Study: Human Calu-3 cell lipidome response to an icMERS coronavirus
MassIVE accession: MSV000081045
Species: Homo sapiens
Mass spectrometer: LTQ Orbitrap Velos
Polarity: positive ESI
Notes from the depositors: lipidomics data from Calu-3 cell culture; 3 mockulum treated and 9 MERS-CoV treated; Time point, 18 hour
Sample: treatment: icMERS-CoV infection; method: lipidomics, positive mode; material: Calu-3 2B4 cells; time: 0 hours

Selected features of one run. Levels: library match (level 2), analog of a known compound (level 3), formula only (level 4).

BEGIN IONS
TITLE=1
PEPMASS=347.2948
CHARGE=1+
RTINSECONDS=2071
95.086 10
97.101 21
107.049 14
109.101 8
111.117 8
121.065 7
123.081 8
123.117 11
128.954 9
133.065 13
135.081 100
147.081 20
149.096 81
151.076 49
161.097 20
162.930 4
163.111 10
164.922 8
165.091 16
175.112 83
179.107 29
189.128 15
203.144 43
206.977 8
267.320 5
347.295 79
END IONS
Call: Ion formula C23H39O2+; adduct and structure open. (p = 0.93).
Annotated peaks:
95.086 C7H11+
97.101 C7H13+
107.049 C7H7O+
109.101 C8H13+
111.117 C8H15+
121.065 C8H9O+
123.081 C8H11O+
123.117 C9H15+
133.065 C9H9O+
135.081 C9H11O+
147.081 C10H11O+
149.096 C10H13O+
151.076 C9H11O2+
161.097 C11H13O+
163.111 C11H15O+
165.091 C10H13O2+
175.112 C12H15O+
179.107 C11H15O2+
189.128 C13H17O+
203.144 C14H19O+
347.295 C23H39O2+ (precursor)

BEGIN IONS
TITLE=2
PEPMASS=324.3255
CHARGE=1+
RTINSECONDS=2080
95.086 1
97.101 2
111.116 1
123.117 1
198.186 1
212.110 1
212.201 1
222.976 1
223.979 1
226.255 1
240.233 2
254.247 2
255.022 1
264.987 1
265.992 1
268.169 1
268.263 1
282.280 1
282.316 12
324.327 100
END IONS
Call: Ion formula C21H42NO+; adduct and structure open. (p = 0.98).
Annotated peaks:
95.086 C7H11+
97.101 C7H13+
111.116 C8H15+
123.117 C9H15+
198.186 C12H24NO+
212.201 C13H26NO+
240.233 C15H30NO+ (C6H12 lost)
254.247 C16H32NO+ (C5H10 lost)
268.263 C17H34NO+ (C4H8 lost)
282.280 C18H36NO+ (C3H6 lost)
282.316 C19H40N+ (C2H2O lost)
324.327 C21H42NO+ (precursor)

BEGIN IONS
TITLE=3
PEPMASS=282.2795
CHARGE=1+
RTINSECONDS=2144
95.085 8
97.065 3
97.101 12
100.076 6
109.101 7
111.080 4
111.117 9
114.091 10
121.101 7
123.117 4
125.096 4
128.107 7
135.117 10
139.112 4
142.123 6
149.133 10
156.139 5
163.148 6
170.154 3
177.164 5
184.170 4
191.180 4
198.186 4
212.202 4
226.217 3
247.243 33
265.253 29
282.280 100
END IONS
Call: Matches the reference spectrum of FA 18:1 amide: C18H35NO, ion [M+H]+.
Annotated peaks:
95.085 C7H11+
97.065 C6H9O+
97.101 C7H13+
100.076 C5H10NO+
109.101 C8H13+
111.080 C7H11O+
111.117 C8H15+
114.091 C6H12NO+
121.101 C9H13+
123.117 C9H15+
125.096 C8H13O+
128.107 C7H14NO+
135.117 C10H15+
139.112 C9H15O+
142.123 C8H16NO+
149.133 C11H17+
156.139 C9H18NO+
170.154 C10H20NO+
184.170 C11H22NO+ (C7H14 lost)
198.186 C12H24NO+ (C6H12 lost)
212.202 C13H26NO+ (C5H10 lost)
226.217 C14H28NO+ (C4H8 lost)
247.243 C18H31+ (H2O + NH3 lost)
265.253 C18H33O+ (NH3 lost)
282.280 C18H36NO+ (precursor)

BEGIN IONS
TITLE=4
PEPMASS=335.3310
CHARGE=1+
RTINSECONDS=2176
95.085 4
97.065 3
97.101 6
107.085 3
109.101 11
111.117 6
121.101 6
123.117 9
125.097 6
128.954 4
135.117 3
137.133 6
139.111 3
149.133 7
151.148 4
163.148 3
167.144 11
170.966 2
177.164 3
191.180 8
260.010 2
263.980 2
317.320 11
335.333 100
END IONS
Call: Ion formula C23H43O+; adduct and structure open. (p = 1.00).
Annotated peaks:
95.085 C7H11+
97.065 C6H9O+
97.101 C7H13+
107.085 C8H11+
109.101 C8H13+
111.117 C8H15+
121.101 C9H13+
123.117 C9H15+
125.097 C8H13O+
135.117 C10H15+
137.133 C10H17+
149.133 C11H17+
151.148 C11H19+
163.148 C12H19+
167.144 C11H19O+
177.164 C13H21+
191.180 C14H23+
317.320 C23H41+ (H2O lost)
335.333 C23H43O+ (precursor)

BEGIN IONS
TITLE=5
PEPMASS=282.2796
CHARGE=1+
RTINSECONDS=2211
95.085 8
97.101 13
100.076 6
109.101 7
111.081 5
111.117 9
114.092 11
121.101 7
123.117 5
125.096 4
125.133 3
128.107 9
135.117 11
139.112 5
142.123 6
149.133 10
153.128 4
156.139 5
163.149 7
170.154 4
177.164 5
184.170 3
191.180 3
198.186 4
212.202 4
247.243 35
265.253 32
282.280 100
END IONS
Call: [M+H]+ of FA 18:1 amide, C18H35NO; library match, given at the level the spectrum supports.
Annotated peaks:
95.085 C7H11+
97.101 C7H13+
100.076 C5H10NO+
109.101 C8H13+
111.081 C7H11O+
111.117 C8H15+
114.092 C6H12NO+
121.101 C9H13+
123.117 C9H15+
125.096 C8H13O+
125.133 C9H17+
128.107 C7H14NO+
135.117 C10H15+
139.112 C9H15O+
142.123 C8H16NO+
149.133 C11H17+
153.128 C10H17O+
156.139 C9H18NO+
170.154 C10H20NO+
184.170 C11H22NO+ (C7H14 lost)
198.186 C12H24NO+ (C6H12 lost)
212.202 C13H26NO+ (C5H10 lost)
247.243 C18H31+ (H2O + NH3 lost)
265.253 C18H33O+ (NH3 lost)
282.280 C18H36NO+ (precursor)

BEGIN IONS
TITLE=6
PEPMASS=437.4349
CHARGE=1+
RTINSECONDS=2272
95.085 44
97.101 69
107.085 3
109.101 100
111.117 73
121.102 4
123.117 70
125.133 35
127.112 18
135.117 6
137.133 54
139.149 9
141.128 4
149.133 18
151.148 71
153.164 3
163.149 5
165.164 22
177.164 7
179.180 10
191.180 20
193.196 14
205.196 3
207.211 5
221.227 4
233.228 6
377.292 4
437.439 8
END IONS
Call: Ion formula C29H57O2+; adduct and structure open. (p = 0.96).
Annotated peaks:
95.085 C7H11+
97.101 C7H13+
109.101 C8H13+
111.117 C8H15+
121.102 C9H13+
123.117 C9H15+
125.133 C9H17+
127.112 C8H15O+
135.117 C10H15+
137.133 C10H17+
139.149 C10H19+
149.133 C11H17+
151.148 C11H19+
163.149 C12H19+
165.164 C12H21+
177.164 C13H21+
179.180 C13H23+
191.180 C14H23+
193.196 C14H25+
207.211 C15H27+
233.228 C17H29+
437.439 C29H57O2+ (precursor)

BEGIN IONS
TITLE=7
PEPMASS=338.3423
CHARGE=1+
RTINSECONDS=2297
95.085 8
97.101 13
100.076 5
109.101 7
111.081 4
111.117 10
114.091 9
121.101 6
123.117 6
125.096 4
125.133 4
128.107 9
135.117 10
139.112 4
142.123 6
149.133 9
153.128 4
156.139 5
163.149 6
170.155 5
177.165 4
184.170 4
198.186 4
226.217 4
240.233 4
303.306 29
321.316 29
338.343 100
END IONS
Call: C22H43NO, seen as [M+H]+: FA 22:1 amide.
Annotated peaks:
97.101 C7H13+
109.101 C8H13+
111.117 C8H15+
114.091 C6H12NO+
121.101 C9H13+
123.117 C9H15+
125.133 C9H17+
128.107 C7H14NO+
135.117 C10H15+
139.112 C9H15O+
142.123 C8H16NO+
149.133 C11H17+
153.128 C10H17O+
156.139 C9H18NO+
163.149 C12H19+
170.155 C10H20NO+
177.165 C13H21+
184.170 C11H22NO+
198.186 C12H24NO+
226.217 C14H28NO+
240.233 C15H30NO+ (C7H14 lost)
303.306 C22H39+ (H2O + NH3 lost)
321.316 C22H41O+ (NH3 lost)
338.343 C22H44NO+ (precursor)

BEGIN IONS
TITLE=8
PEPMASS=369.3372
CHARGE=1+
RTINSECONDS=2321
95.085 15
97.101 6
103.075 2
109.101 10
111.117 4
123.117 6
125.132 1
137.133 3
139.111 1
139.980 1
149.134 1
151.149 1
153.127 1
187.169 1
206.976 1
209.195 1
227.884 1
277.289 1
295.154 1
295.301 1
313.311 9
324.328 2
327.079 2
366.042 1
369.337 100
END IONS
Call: Ion formula C23H45O3+; adduct and structure open. (p = 0.96).
Annotated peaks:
95.085 C7H11+
97.101 C7H13+
103.075 C5H11O2+
109.101 C8H13+
111.117 C8H15+
123.117 C9H15+
125.132 C9H17+
137.133 C10H17+
139.111 C9H15O+
149.134 C11H17+
151.149 C11H19+
153.127 C10H17O+
277.289 C20H37+ (C3H8O3 lost)
295.301 C20H39O+ (C3H6O2 lost)
313.311 C20H41O2+ (C3H4O lost)
369.337 C23H45O3+ (precursor)

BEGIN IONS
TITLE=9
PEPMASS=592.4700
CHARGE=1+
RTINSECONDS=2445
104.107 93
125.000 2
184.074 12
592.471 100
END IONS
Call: [M+H]+ of LPC O-24:1, C32H66NO6P. (p = 0.94).
Annotated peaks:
104.107 C5H14NO+
184.074 C5H15NO4P+
592.471 C32H67NO6P+ (precursor)

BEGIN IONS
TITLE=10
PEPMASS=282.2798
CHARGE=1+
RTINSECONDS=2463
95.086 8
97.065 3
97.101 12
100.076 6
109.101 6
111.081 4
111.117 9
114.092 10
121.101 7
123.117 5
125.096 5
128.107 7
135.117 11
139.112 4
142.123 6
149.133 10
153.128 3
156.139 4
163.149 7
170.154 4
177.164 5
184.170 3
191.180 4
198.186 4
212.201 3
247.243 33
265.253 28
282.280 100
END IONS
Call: Lipid FA 18:1 amide (C18H35NO, [M+H]+), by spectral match.
Annotated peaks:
95.086 C7H11+
97.065 C6H9O+
97.101 C7H13+
100.076 C5H10NO+
109.101 C8H13+
111.081 C7H11O+
111.117 C8H15+
114.092 C6H12NO+
121.101 C9H13+
123.117 C9H15+
125.096 C8H13O+
128.107 C7H14NO+
135.117 C10H15+
139.112 C9H15O+
142.123 C8H16NO+
149.133 C11H17+
153.128 C10H17O+
156.139 C9H18NO+
170.154 C10H20NO+
184.170 C11H22NO+ (C7H14 lost)
198.186 C12H24NO+ (C6H12 lost)
212.201 C13H26NO+ (C5H10 lost)
247.243 C18H31+ (H2O + NH3 lost)
265.253 C18H33O+ (NH3 lost)
282.280 C18H36NO+ (precursor)

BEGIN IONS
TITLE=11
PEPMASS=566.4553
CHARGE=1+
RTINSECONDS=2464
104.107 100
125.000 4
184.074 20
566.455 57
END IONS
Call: Ion formula C30H65NO6P+; adduct and structure open. (p = 1.00).
Annotated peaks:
104.107 C5H14NO+
184.074 C5H15NO4P+
566.455 C30H65NO6P+ (precursor)

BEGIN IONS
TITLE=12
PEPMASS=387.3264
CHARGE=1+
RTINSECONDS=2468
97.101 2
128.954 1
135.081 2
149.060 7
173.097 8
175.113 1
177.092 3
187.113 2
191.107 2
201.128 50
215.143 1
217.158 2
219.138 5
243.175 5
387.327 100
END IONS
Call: Ion formula probably C26H43O2+. (p = 0.64).
Annotated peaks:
135.081 C9H11O+
149.060 C9H9O2+
173.097 C12H13O+
177.092 C11H13O2+
187.113 C13H15O+
201.128 C14H17O+
219.138 C14H19O2+
243.175 C17H23O+
387.327 C26H43O2+ (precursor)

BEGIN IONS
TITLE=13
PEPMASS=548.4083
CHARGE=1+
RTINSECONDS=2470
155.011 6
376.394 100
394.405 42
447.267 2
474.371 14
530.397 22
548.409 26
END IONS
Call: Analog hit: LPE O-18:2 | [M+H]+ | delta +84.0939 | +C6H12. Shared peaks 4, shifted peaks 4. That gives C29H58NO6P ([M+H]+). Likely change: C6H12 more (longer chain). Treat the relationship as a lead only.
Annotated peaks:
155.011 C3H8O5P+
376.394 C26H50N+
394.405 C26H52NO+
474.371 C26H53NO4P+ (C3H6O2 lost)
530.397 C29H57NO5P+ (H2O lost)
548.409 C29H59NO6P+ (precursor)

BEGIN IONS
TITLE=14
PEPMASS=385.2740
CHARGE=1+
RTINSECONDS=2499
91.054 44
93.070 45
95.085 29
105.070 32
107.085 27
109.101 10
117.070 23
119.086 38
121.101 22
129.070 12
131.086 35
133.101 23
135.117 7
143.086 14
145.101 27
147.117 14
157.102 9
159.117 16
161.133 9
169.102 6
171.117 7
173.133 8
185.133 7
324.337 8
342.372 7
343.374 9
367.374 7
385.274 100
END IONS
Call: Ion formula C25H37O3+; adduct and structure open. (p = 1.00).
Annotated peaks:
91.054 C7H7+
93.070 C7H9+
95.085 C7H11+
105.070 C8H9+
107.085 C8H11+
109.101 C8H13+
117.070 C9H9+
119.086 C9H11+
121.101 C9H13+
129.070 C10H9+
131.086 C10H11+
133.101 C10H13+
135.117 C10H15+
143.086 C11H11+
145.101 C11H13+
147.117 C11H15+
157.102 C12H13+
159.117 C12H15+
161.133 C12H17+
169.102 C13H13+
171.117 C13H15+
173.133 C13H17+
185.133 C14H17+
385.274 C25H37O3+ (precursor)

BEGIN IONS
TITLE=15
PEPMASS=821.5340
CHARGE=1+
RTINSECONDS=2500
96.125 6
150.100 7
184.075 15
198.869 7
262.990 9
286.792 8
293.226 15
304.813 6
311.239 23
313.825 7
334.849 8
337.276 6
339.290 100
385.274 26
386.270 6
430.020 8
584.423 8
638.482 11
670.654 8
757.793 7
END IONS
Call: C46H78O10P+; most likely C46H77O10P as [M+H]+. No structure assigned. Likely class: Glycerophospholipids. (p = 1.00).
Annotated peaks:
293.226 C22H29+
339.290 C21H39O3+
385.274 C25H37O3+
638.482 C41H67O3P+•

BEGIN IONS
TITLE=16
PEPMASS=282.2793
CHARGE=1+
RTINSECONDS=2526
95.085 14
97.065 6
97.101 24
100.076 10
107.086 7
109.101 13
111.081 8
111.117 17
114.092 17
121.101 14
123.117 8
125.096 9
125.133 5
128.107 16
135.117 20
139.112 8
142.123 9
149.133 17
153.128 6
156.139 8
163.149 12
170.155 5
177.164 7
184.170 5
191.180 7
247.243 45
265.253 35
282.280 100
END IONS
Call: Lipid FA 18:1 amide (C18H35NO, [M+H]+), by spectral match.
Annotated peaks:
95.085 C7H11+
97.065 C6H9O+
97.101 C7H13+
100.076 C5H10NO+
107.086 C8H11+
109.101 C8H13+
111.081 C7H11O+
111.117 C8H15+
114.092 C6H12NO+
121.101 C9H13+
123.117 C9H15+
125.096 C8H13O+
125.133 C9H17+
128.107 C7H14NO+
135.117 C10H15+
139.112 C9H15O+
142.123 C8H16NO+
149.133 C11H17+
153.128 C10H17O+
156.139 C9H18NO+
170.155 C10H20NO+
184.170 C11H22NO+ (C7H14 lost)
247.243 C18H31+ (H2O + NH3 lost)
265.253 C18H33O+ (NH3 lost)
282.280 C18H36NO+ (precursor)

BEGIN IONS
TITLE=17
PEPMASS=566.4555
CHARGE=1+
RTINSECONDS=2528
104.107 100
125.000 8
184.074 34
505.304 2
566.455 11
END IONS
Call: Ion formula C30H65NO6P+; adduct and structure open. (p = 1.00).
Annotated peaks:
104.107 C5H14NO+
125.000 C2H6O4P+
184.074 C5H15NO4P+
566.455 C30H65NO6P+ (precursor)

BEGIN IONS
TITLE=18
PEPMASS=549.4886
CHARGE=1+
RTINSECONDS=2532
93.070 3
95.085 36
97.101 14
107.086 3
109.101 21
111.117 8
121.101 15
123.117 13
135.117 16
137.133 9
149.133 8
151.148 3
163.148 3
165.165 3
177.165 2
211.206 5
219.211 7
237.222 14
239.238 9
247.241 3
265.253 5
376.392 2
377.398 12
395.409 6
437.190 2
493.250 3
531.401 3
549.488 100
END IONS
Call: C35H65O4+; most likely C35H66O5 as [M+H-H2O]+. No structure assigned. (p = 0.91).
Annotated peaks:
93.070 C7H9+
95.085 C7H11+
97.101 C7H13+
107.086 C8H11+
109.101 C8H13+
111.117 C8H15+
121.101 C9H13+
123.117 C9H15+
135.117 C10H15+
137.133 C10H17+
149.133 C11H17+
151.148 C11H19+
163.148 C12H19+
165.165 C12H21+
177.165 C13H21+
211.206 C14H27O+
219.211 C16H27+
237.222 C16H29O+
239.238 C16H31O+
265.253 C18H33O+
549.488 C35H65O4+ (precursor)

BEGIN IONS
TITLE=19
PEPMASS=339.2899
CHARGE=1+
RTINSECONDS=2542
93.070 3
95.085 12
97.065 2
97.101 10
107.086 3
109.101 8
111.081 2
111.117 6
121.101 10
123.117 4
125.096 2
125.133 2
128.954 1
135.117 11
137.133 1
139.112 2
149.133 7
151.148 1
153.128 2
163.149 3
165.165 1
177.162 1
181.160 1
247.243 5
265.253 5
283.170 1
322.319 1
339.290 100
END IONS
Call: Ion formula C21H39O3+; adduct and structure open. (p = 1.00).
Annotated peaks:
93.070 C7H9+
95.085 C7H11+
97.065 C6H9O+
97.101 C7H13+
107.086 C8H11+
109.101 C8H13+
111.081 C7H11O+
111.117 C8H15+
121.101 C9H13+
123.117 C9H15+
125.096 C8H13O+
125.133 C9H17+
135.117 C10H15+
137.133 C10H17+
139.112 C9H15O+
149.133 C11H17+
151.148 C11H19+
153.128 C10H17O+
163.149 C12H19+
165.165 C12H21+
181.160 C12H21O+
247.243 C18H31+ (C3H8O3 lost)
265.253 C18H33O+ (C3H6O2 lost)
339.290 C21H39O3+ (precursor)

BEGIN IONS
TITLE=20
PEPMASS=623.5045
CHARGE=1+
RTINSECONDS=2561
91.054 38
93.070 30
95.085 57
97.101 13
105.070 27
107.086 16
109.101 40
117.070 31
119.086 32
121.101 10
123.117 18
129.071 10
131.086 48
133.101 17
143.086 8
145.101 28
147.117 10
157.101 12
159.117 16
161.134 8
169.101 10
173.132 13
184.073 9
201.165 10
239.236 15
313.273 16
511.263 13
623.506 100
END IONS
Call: C41H67O4+; most likely C41H68O5 as [M+H-H2O]+. No structure assigned. Likely class: Glycerolipids. (p = 0.96).
Annotated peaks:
91.054 C7H7+
93.070 C7H9+
95.085 C7H11+
97.101 C7H13+
105.070 C8H9+
107.086 C8H11+
109.101 C8H13+
117.070 C9H9+
119.086 C9H11+
121.101 C9H13+
123.117 C9H15+
129.071 C10H9+
131.086 C10H11+
133.101 C10H13+
143.086 C11H11+
145.101 C11H13+
147.117 C11H15+
157.101 C12H13+
159.117 C12H15+
161.134 C12H17+
169.101 C13H13+
173.132 C13H17+
184.073 C9H12O4+•
201.165 C15H21+
313.273 C19H37O3+
623.506 C41H67O4+ (precursor)
